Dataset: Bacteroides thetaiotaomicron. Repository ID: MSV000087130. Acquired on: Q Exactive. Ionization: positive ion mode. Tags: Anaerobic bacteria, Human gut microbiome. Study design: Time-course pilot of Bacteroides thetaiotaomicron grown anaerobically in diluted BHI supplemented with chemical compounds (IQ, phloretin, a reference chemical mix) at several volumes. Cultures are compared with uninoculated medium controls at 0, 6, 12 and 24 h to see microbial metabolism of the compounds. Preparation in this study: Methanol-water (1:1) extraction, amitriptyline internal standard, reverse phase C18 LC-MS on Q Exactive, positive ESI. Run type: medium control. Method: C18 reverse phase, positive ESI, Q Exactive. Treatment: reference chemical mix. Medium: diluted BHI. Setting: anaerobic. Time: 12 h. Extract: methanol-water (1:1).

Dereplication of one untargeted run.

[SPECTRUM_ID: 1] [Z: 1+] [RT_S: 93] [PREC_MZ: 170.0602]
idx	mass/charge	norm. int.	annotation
1	170.0602	100	C11H8NO+ (precursor)
2	142.0654	16	C10H8N+ (CO lost)
3	128.9509	12
4	115.0544	8	C9H7+ (C2HNO lost)
5	146.9612	3
6	88.9687	1
7	70.0655	1
8	160.0758	1
9	72.0812	1
10	70.9582	1
11	128.9711	1
12	124.0758	1
13	111.9844	1
END
Composition C11H8NO+; not identified further. Possibly formed in the source.

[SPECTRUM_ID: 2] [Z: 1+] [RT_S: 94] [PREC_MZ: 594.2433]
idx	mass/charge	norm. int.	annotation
1	138.0551	100	C7H8NO2+
2	219.0799	18
3	202.0532	15	C8H12NO3S+
4	86.0966	13	C5H12N+
5	155.0816	12	C7H11N2O2+
6	132.1020	12	C6H14NO2+
7	127.0867	5	C6H11N2O+
8	70.0654	4	C4H8N+
9	348.1234	4
10	284.1250	3
11	227.0665	3
END
Ion C23H40N5O11S+, likely [M+H]+ of C23H39N5O11S; structure open.

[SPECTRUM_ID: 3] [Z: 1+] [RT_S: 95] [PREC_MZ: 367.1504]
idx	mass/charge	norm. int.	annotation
1	229.0974	100	C13H13N2O2+ (C4H10O5 lost)
2	188.0707	70	C11H10NO2+ (C6H13NO5 lost)
3	349.1397	37	C17H21N2O6+ (H2O lost)
4	332.1133	32	C17H18NO6+ (H2O + NH3 lost)
5	146.0601	30	C9H8NO+
6	156.0809	28	C11H10N+
7	144.0809	24	C10H10N+
8	130.0652	19	C9H8N+
9	258.1127	19	C15H16NO3+ (C2H7NO4 lost)
10	276.1233	18	C15H18NO4+ (C2H5NO3 lost)
11	331.1295	15	C17H19N2O5+ (2 H2O lost)
12	183.0918	13	C12H11N2+ (C5H12O7 lost)
13	168.0809	13	C12H10N+ (C5H13NO7 lost)
14	202.0867	13	C12H12NO2+ (C5H11NO5 lost)
15	132.0809	12	C9H10N+
16	218.0660	11	C8H12NO6+ (C9H11NO lost)
17	271.1080	10	C15H15N2O3+ (C2H8O4 lost)
18	85.0286	9	C4H5O2+
19	70.0654	9	C4H8N+
20	303.1342	7	C16H19N2O4+ (CH2O2 + H2O lost)
21	170.0602	6	C11H8NO+ (C6H15NO6 lost)
22	296.0907	5
23	86.0966	5	C5H12N+
24	254.0812	5	C15H12NO3+ (C2H11NO4 lost)
25	313.1189	5	C17H17N2O4+ (3 H2O lost)
26	240.1024	4	C15H14NO2+ (C2H9NO5 lost)
27	230.0812	4	C13H12NO3+ (C4H11NO4 lost)
28	210.0912	4
29	184.0757	4
30	131.0340	3
31	186.0916	3
32	120.0807	3
33	314.1030	3
34	172.0606	3
35	198.0912	3
END
Ion C17H23N2O7+, likely [M+H]+ of C17H22N2O7; structure open.
Candidates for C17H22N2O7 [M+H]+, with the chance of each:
1-beta-D-Glucopyranosyl-L-tryptophan, NC(Cc1cn(C2OC(CO)C(O)C(O)C2O)c2ccccc12)C(=O)O (0.09)
Tryptophan 2-C-mannoside, NC(Cc1c(C2OC(CO)C(O)C(O)C2O)[nH]c2ccccc12)C(=O)O (0.06)
none of these (0.85)

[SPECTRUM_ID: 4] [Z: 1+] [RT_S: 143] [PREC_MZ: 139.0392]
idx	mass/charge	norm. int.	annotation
1	111.0442	100	C6H7O2+ (CO lost)
2	139.0392	18	C7H7O3+ (precursor)
3	93.0336	14	C6H5O+ (CH2O2 lost)
4	65.0390	12	C5H5+ (C2H2O3 lost)
5	79.0215	5
END
Composition C7H7O3+; not identified further.

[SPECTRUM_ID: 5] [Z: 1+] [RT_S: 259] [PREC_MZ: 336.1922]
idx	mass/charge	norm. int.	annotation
1	143.1181	100	C7H15N2O+ (C10H11NO3 lost)
2	120.0809	31	C8H10N+
3	86.0966	29	C5H12N+
4	166.0865	29	C9H12NO2+ (C8H14N2O2 lost)
5	75.0556	17	C2H7N2O+
6	171.1129	14	C8H15N2O2+ (C9H11NO2 lost)
7	70.0655	4	C4H8N+
8	177.1023	4
9	84.0810	3
END
Ion C17H26N3O4+, likely [M+H]+ of C17H25N3O4; structure open.
Candidates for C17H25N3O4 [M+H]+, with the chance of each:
Gly-Leu-Phe, CC(C)CC(NC(=O)CN)C(=O)NC(Cc1ccccc1)C(=O)O (0.20)
Leu-Gly-Phe, CC(C)CC(N)C(=O)NCC(=O)NC(Cc1ccccc1)C(=O)O (0.05)
Val-Ala-Phe, CC(NC(=O)C(N)C(C)C)C(=O)NC(Cc1ccccc1)C(=O)O (0.04)
none of these (0.71)

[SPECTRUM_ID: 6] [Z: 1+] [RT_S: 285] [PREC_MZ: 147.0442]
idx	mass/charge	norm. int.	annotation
1	147.0442	100	C9H7O2+ (precursor)
2	119.0493	95	C8H7O+ (CO lost)
3	91.0543	28	C7H7+ (C2O2 lost)
4	84.0810	4
END
Composition C9H7O2+; not identified further.

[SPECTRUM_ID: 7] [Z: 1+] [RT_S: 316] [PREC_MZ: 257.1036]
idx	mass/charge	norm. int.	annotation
1	257.1037	100	C13H13N4O2+ (precursor)
2	186.1028	45	C11H12N3+ (C2HNO2 lost)
3	214.0978	21	C12H12N3O+ (HNCO lost)
4	91.8847	3
5	91.8902	2
6	168.0893	2
7	134.9565	1
8	177.9147	1
END
Composition C13H13N4O2+; not identified further. Likely class: Pteridines and derivatives.

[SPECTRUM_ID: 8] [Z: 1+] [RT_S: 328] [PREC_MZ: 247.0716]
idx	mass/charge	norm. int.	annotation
1	159.0919	100	C10H11N2+ (C2O4 lost)
2	175.0868	34	C10H11N2O+ (C2O3 lost)
3	229.0611	26	C12H9N2O3+ (H2O lost)
4	203.0819	20	C11H11N2O2+ (CO2 lost)
5	157.0763	9	C10H9N2+ (C2H2O4 lost)
END
Ion C12H11N2O4+, likely [M+H]+ of C12H10N2O4; structure open. Likely class: Diazanaphthalenes.
Candidates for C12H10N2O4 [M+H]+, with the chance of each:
6,7-dimethylquinoxaline-2,3-dicarboxylic acid, Cc1cc2nc(C(=O)O)c(C(=O)O)nc2cc1C (0.49)
2-(4-methyl-1H-benzimidazol-2-yl)but-2-enedioic acid, Cc1cccc2[nH]c(C(=CC(=O)O)C(=O)O)nc12 (0.05)
none of these (0.46)

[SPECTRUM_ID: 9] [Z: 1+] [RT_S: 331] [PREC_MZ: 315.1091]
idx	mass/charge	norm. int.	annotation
1	315.1092	100	C15H15N4O4+ (precursor)
2	258.0877	43	C13H12N3O3+ (C2H3NO lost)
3	283.0829	36	C14H11N4O3+ (CH4O lost)
4	159.0919	31	C10H11N2+ (C5H4N2O4 lost)
5	184.0871	24	C11H10N3+ (C4H5NO4 lost)
6	214.0978	9	C12H12N3O+ (C3H3NO3 lost)
7	272.1032	7	C14H14N3O3+ (HNCO lost)
8	216.1136	7	C12H14N3O+ (C3HNO3 lost)
9	230.0926	3	C12H12N3O2+ (C3H3NO2 lost)
END
Ion C15H15N4O4+, likely [M+H]+ of C15H14N4O4; structure open. Likely class: Pteridines and derivatives.

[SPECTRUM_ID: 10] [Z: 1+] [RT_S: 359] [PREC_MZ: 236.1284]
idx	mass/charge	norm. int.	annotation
1	191.1068	100	C12H15O2+ (CH3NO lost)
2	159.0806	85	C11H11O+ (C2H7NO2 lost)
3	236.1283	68	C13H18NO3+ (precursor)
4	219.1018	44	C13H15O3+ (NH3 lost)
5	137.0598	25	C8H9O2+ (C5H9NO lost)
6	191.0705	19	C11H11O3+ (C2H7N lost)
7	131.0858	17	C10H11+ (C3H7NO3 lost)
8	190.0624	14	C11H10O3+•
9	112.0758	12	C6H10NO+ (C7H8O2 lost)
10	195.0875	4
11	69.0702	3
END
Composition C13H18NO3+; not identified further.

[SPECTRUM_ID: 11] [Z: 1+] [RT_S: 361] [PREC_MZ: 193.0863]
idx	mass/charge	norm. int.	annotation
1	193.0861	100	C11H13O3+ (precursor)
2	175.0755	60	C11H11O2+ (H2O lost)
3	143.0493	37	C10H7O+ (CH6O2 lost)
4	115.0543	34	C9H7+ (C2H6O3 lost)
5	161.0599	12	C10H9O2+ (CH4O lost)
6	133.0650	6	C9H9O+ (C2H4O2 lost)
7	151.0755	5	C9H11O2+ (C2H2O lost)
8	160.0519	4
9	147.0805	4	C10H11O+ (CH2O2 lost)
10	105.0699	2
END
Composition C11H13O3+; not identified further. Likely class: Cinnamic acids and derivatives.

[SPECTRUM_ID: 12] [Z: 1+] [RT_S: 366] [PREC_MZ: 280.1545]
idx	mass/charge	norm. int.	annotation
1	280.1548	100	C15H22NO4+ (precursor)
2	234.1491	38	C14H20NO2+ (CH2O2 lost)
3	149.0598	20	C9H9O2+ (C6H13NO2 lost)
4	137.0596	3	C8H9O2+ (C7H13NO2 lost)
5	86.0966	3	C5H12N+ (C10H10O4 lost)
6	121.0648	2	C8H9O+ (C7H13NO3 lost)
7	217.1224	2	C14H17O2+ (CH5NO2 lost)
8	151.0758	2	C9H11O2+ (C6H11NO2 lost)
9	167.0699	2	C9H11O3+ (C6H11NO lost)
10	91.8892	1
11	166.0860	1
END
Composition C15H22NO4+; not identified further. Likely class: Carboxylic acids and derivatives.
